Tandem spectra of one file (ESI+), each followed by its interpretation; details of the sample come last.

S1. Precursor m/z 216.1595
strong (>30%): 120.0889 138.0996 139.1119 [C9H15O+ (loss of C2H7NO2)] 166.0946 181.1224 [C11H17O2+ (loss of H2O + NH3)] 199.1331 [C11H19O3+ (loss of NH3)]
medium (5-30%): 85.0649 [C5H9O+] 110.1046 119.0857 [C9H11+ (loss of C2H11NO3)] 135.1171 [C10H15+ (loss of CH7NO3)] 137.0963 [C9H13O+ (loss of C2H9NO2)] 148.0838 153.1275 [C10H17O+ (loss of CH5NO2)] 156.1102 174.0923 184.1051 198.1210 202.1157
Likely formula C11H18O3 ([M+NH4]+, ion C11H22NO3+). RT = 15.5 min

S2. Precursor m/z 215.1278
strong (>30%): 119.0857 [C9H11+ (loss of C2H8O4)] 137.0963 [C9H13O+ (loss of C2H6O3)] 165.0912 [C10H13O2+ (loss of CH6O2)] 201.1123 [C10H17O4+ (loss of CH2)]
medium (5-30%): 91.0544 [C7H7+] 95.0856 [C7H11+] 101.0234 [C4H5O3+] 109.1013 [C8H13+] 123.0805 [C8H11O+ (loss of C3H8O3)] 127.1118 [C8H15O+ (loss of C3H4O3)] 147.0806 [C10H11O+ (loss of CH8O3)] 155.1068 [C9H15O2+ (loss of C2H4O2)] 169.1223 [C10H17O2+ (loss of CH2O2)] 183.1018 [C10H15O3+ (loss of CH4O)] 187.1118 197.1173 [C11H17O3+ (loss of H2O)] 215.1280 [C11H19O4+ (precursor)]
weak (<5%): 93.0700 [C7H9+]
Composition C11H19O4+; not identified further. RT = 15.5 min

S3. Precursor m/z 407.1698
strong (>30%): 241.1225 [C16H17O2+] 269.1172 [C17H17O3+] 283.1330 [C18H19O3+] 287.1280 [C17H19O4+] 297.1124 [C18H17O4+] 301.1436 [C18H21O4+] 311.1282 [C19H19O4+ (loss of C2H8O4)] 329.1382 [C19H21O5+ (loss of C2H6O3)] 343.1540 [C20H23O5+ (loss of CH2O2 + H2O)] 343.1898 347.1486 [C19H23O6+ (loss of C2H4O2)] 357.1328 [C20H21O6+ (loss of CH6O2)] 361.1639 [C20H25O6+ (loss of CH2O2)] 371.1852 375.1429 389.1593 [C21H25O7+ (loss of H2O)] 389.1951 407.1701 [C21H27O8+ (precursor)]
Likely formula C21H26O8 ([M+H]+, ion C21H27O8+). RT = 15.5 min

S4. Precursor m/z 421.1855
strong (>30%): 241.1221 [C16H17O2+] 283.1330 [C18H19O3+] 297.1487 [C19H21O3+] 301.1436 [C18H21O4+] 315.1593 [C19H23O4+] 325.1439 [C20H21O4+ (loss of C2H8O4)] 329.1395 [C19H21O5+ (loss of C3H8O3)] 343.1541 [C20H23O5+ (loss of C2H6O3)] 357.1696 [C21H25O5+ (loss of CH2O2 + H2O)] 361.1645 [C20H25O6+ (loss of C2H4O2)] 371.1487 [C21H23O6+ (loss of CH6O2)] 375.1796 [C21H27O6+ (loss of CH2O2)] 385.1649 [C22H25O6+ (loss of 2 H2O)] 389.1597 [C21H25O7+ (loss of CH4O)] 403.1753 [C22H27O7+ (loss of H2O)] 403.2108 421.1858 [C22H29O8+ (precursor)]
medium (5-30%): 389.1229
Likely formula C22H28O8 ([M+H]+, ion C22H29O8+). RT = 15.4 min

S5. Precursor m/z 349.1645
strong (>30%): 243.1385 [C16H19O2+] 271.1330 [C17H19O3+ (loss of C2H6O3)] 285.1489 [C18H21O3+ (loss of CH2O2 + H2O)] 289.1437 [C17H21O4+ (loss of C2H4O2)] 303.1591 [C18H23O4+ (loss of CH2O2)] 331.1542 [C19H23O5+ (loss of H2O)] 349.1634 [C19H25O6+ (precursor)]
medium (5-30%): 211.1120 [C15H15O+] 215.1068 [C14H15O2+] 225.1276 [C16H17O+] 229.1225 [C15H17O2+] 243.1017 [C15H15O3+] 257.1172 [C16H17O3+ (loss of C3H8O3)] 257.1536 [C17H21O2+ (loss of C2H4O4)] 313.1436 [C19H21O4+ (loss of 2 H2O)] 317.1366 331.1177 331.1897
Composition C19H25O6+; not identified further. RT = 15.4 min

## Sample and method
Listed for the study as a whole: Synechococcus, environmental samples
MS platform: Q Exactive HF
Preparation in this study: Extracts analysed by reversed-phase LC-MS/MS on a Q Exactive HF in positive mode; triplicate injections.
Method: positive mode LC-MS/MS, Q Exactive HF
Title: DOM Interlab-LCMS 2021 - Lab24
Repository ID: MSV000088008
